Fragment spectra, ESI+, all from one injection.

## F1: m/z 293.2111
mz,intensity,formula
293.2100,15,C18H29O3+ precursor
275.2007,100,C18H27O2+ (loss of H2O)
275.1666,4,
257.1899,7,C18H25O+ (loss of 2 H2O)
247.2058,28,C17H27O+ (loss of CH2O2)
239.1800,3,
233.1535,4,
229.1952,4,C17H25+ (loss of CH2O2 + H2O)
219.2108,4,
215.1432,4,
177.1274,5,C12H17O+ (loss of C6H12O2)
175.1480,6,C13H19+ (loss of C5H10O3)
175.1118,3,
173.1324,7,C13H17+ (loss of C5H12O3)
163.1118,22,C11H15O+ (loss of C7H14O2)
161.1326,4,C12H17+ (loss of C6H12O3)
159.1170,6,C12H15+ (loss of C6H14O3)
151.1118,9,C10H15O+ (loss of C8H14O2)
149.1325,3,
149.0962,9,C10H13O+ (loss of C8H16O2)
147.1168,9,C11H15+ (loss of C7H14O3)
145.1012,5,C11H13+ (loss of C7H16O3)
135.1168,9,C10H15+ (loss of C8H14O3)
135.0804,5,C9H11O+ (loss of C9H18O2)
133.1012,6,C10H13+ (loss of C8H16O3)
123.0805,3,
121.1012,7,C9H13+ (loss of C9H16O3)
119.0856,6,C9H11+ (loss of C9H18O3)
109.1013,4,C8H13+ (loss of C10H16O3)
107.0856,13,C8H11+ (loss of C10H18O3)
105.0700,4,C8H9+ (loss of C10H20O3)
95.0855,6,C7H11+ (loss of C11H18O3)
93.0699,4,
91.0543,5,C7H7+
81.0700,4,
79.0544,4,
Ion formula C18H29O3+; adduct and structure open. Estimated probability 1.00. Observed at 8.6 min.

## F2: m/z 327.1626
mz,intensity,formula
327.1607,8,C17H27O4S+ precursor
309.1518,17,C17H25O3S+ (loss of H2O)
253.0886,2,
239.0735,3,
225.0580,22,C11H13O3S+ (loss of C6H14O)
213.0578,6,C10H13O3S+ (loss of C7H14O)
211.0423,7,C10H11O3S+ (loss of C7H16O)
199.0422,10,C9H11O3S+ (loss of C8H16O)
197.0267,4,C9H9O3S+ (loss of C8H18O)
185.0267,100,C8H9O3S+ (loss of C9H18O)
171.0110,14,C7H7O3S+ (loss of C10H20O)
167.0162,3,
161.0961,10,C11H13O+ (loss of C6H14O3S)
147.0804,13,C10H11O+ (loss of C7H16O3S)
145.1013,3,
144.0933,11,C11H12+•
143.0857,3,
135.0805,3,
133.0648,10,C9H9O+ (loss of C8H18O3S)
131.0855,4,C10H11+ (loss of C7H16O4S)
130.0777,5,
129.0697,3,
123.1168,3,
121.0648,10,C8H9O+
119.0856,3,
111.1168,12,C8H15+
109.1011,2,
107.0491,28,C7H7O+
105.0699,5,C8H9+
104.0620,7,
103.0542,3,
97.1012,11,C7H13+
95.0855,4,
91.0542,5,C7H7+
83.0856,8,C6H11+
81.0700,4,C6H9+
Best ion formula, uncertain: C17H27O4S+. Estimated probability 0.79. Observed at 8.6 min.

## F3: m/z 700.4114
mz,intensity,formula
357.1912,3,
187.1328,2,
143.1068,3,
143.0703,3,
133.0859,11,C6H13O3+
99.0804,4,C6H11O+
99.0441,100,C5H7O2+
89.0598,15,C4H9O2+
87.0442,3,
81.0700,4,
Ion C32H62NO15+, likely [M+NH4]+ of C32H58O15; structure open. Class: Carboxylic acids and derivatives. Estimated probability 0.99. Observed at 8.6 min.

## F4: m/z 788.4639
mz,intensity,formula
143.0704,4,C7H11O3+
133.0860,19,C6H13O3+
99.0804,3,
99.0441,100,C5H7O2+
89.0598,19,C4H9O2+
87.0442,4,
81.0700,3,
Ion C36H70NO17+, likely [M+NH4]+ of C36H66O17; structure open. Estimated probability 0.95. Observed at 8.6 min.

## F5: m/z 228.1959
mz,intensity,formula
228.1962,100,C13H26NO2+ precursor
211.1693,13,C13H23O2+ (loss of NH3)
210.1683,4,
196.1697,28,C12H22NO+ (loss of CH4O)
193.1588,2,C13H21O+ (loss of H2O + NH3)
179.1430,8,C12H19O+ (loss of CH7NO)
178.1682,3,
178.1585,3,C12H20N+ (loss of CH6O2)
175.1480,4,C13H19+ (loss of 2 H2O + NH3)
161.1326,21,C12H17+ (loss of CH9NO2)
149.1327,3,C11H17+ (loss of C2H9NO2)
137.1328,4,C10H17+ (loss of C3H9NO2)
137.0961,2,
135.1169,7,C10H15+ (loss of C3H11NO2)
133.1012,15,C10H13+ (loss of C3H13NO2)
128.0708,4,C6H10NO2+ (loss of C7H16)
122.1048,2,
121.1012,5,C9H13+ (loss of C4H13NO2)
119.0856,15,C9H11+ (loss of C4H15NO2)
111.0805,4,C7H11O+ (loss of C6H15NO)
109.1012,10,C8H13+ (loss of C5H13NO2)
107.0855,5,C8H11+ (loss of C5H15NO2)
105.0700,9,C8H9+ (loss of C5H17NO2)
101.1154,5,
100.1122,6,C6H14N+ (loss of C7H12O2)
100.0758,3,C5H10NO+ (loss of C8H16O)
97.1012,3,C7H13+ (loss of C6H13NO2)
97.0648,6,C6H9O+ (loss of C7H17NO)
96.0888,3,
95.0856,45,C7H11+ (loss of C6H15NO2)
93.0700,10,C7H9+ (loss of C6H17NO2)
91.0542,7,C7H7+ (loss of C6H19NO2)
84.0809,3,C5H10N+ (loss of C8H16O2)
83.0857,10,C6H11+ (loss of C7H15NO2)
81.0701,31,C6H9+ (loss of C7H17NO2)
79.0544,6,C6H7+ (loss of C7H19NO2)
Ion C13H26NO2+, likely [M+H]+ of C13H25NO2; structure open. Estimated probability 0.89. Observed at 8.6 min.

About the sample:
Source given for the study: environmental samples
Acquired on: Q Exactive
Study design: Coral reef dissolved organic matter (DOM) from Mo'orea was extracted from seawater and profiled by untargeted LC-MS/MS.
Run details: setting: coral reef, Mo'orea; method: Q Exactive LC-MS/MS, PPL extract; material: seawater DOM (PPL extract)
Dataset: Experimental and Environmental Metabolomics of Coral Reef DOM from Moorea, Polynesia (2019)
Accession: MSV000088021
